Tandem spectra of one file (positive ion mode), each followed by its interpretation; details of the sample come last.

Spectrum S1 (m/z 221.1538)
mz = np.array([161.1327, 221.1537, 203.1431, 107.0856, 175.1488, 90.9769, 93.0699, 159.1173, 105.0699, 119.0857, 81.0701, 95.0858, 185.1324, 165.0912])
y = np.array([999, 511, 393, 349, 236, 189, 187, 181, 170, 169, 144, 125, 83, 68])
ion = ["C12H17+ (C2H4O2 lost)", "precursor", "C14H19O+ (H2O lost)", "C8H11+ (C6H10O2 lost)", "C13H19+ (CH2O2 lost)", "", "C7H9+ (C7H12O2 lost)", "C12H15+ (C2H6O2 lost)", "C8H9+ (C6H12O2 lost)", "C9H11+ (C5H10O2 lost)", "C6H9+ (C8H12O2 lost)", "C7H11+ (C7H10O2 lost)", "C14H17+ (2 H2O lost)", "C10H13O2+ (C4H8 lost)"]
Result: Ion formula C14H21O2+; adduct and structure open. Elutes at 306 s.

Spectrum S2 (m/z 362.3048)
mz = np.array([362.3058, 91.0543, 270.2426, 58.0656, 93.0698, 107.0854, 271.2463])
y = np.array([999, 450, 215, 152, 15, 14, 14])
ion = ["precursor", "C7H7+", "C16H32NO2+ (C7H8 lost)", "C3H8N+", "", "", ""]
Result: Ion formula C23H40NO2+; adduct and structure open. Elutes at 299 s.

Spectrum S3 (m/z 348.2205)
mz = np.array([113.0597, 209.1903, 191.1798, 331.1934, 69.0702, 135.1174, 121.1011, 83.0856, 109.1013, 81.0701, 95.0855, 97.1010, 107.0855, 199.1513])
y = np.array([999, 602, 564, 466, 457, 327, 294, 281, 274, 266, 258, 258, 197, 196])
ion = ["C6H9O2+", "C14H25O+ (C3H9NO3S lost)", "C14H23+ (C3H11NO4S lost)", "C17H31O4S+ (NH3 lost)", "C5H9+", "C10H15+", "C9H13+", "C6H11+", "C8H13+", "C6H9+", "C7H11+", "C7H13+", "C8H11+", "C12H23S+ (C5H11NO4 lost)"]
Result: Best ion formula, uncertain: C17H34NO4S+. Elutes at 313 s.

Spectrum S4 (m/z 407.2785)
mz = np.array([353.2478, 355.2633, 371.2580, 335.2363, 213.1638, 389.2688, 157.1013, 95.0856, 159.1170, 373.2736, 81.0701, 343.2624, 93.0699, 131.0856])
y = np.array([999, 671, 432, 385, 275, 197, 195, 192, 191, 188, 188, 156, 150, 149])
ion = ["C24H33O2+ (3 H2O lost)", "", "C24H35O3+ (2 H2O lost)", "C24H31O+ (H8O4 lost)", "", "C24H37O4+ (H2O lost)", "C12H13+", "C7H11+", "C12H15+", "", "C6H9+", "C23H35O2+ (CH2O2 + H2O lost)", "C7H9+", "C10H11+"]
Result: [M+H]+ of C24H38O5; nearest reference C1(O)CCC2(C)C(C1)C(O)C(=O)C1C3CCC(C(C)CCC(=O)O)C3(C)CCC12, or a close isomer. The isomer 3-alpha-7-beta-12-keto (CC(CCC(=O)O)C1CCC2C3C(O)CC4CC(O)CCC4(C)C3CC(=O)C12C) fits about as well. Elutes at 295 s.

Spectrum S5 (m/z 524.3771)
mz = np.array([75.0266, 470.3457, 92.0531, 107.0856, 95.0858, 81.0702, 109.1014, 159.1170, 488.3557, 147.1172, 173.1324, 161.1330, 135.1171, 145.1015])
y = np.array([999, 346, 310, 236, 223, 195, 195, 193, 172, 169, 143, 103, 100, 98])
ion = ["C3H7S+", "", "C3H10NS+", "C8H11+", "C7H11+", "C6H9+", "C8H13+", "C12H15+", "C30H50NO2S+ (2 H2O lost)", "C11H15+", "C13H17+", "C12H17+", "C10H15+", "C11H13+"]
Result: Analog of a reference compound (CSCCNC1CCC2(C)C(C1)CC(O)C1C2CC(O)C2(C)C(C(C)CCC(=O)O)CCC12); mass difference +42.0470, +C3H6. 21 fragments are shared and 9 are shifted. Formula C30H53NO4S, [M+H]+. The scaffold is a hypothesis. Elutes at 322 s.
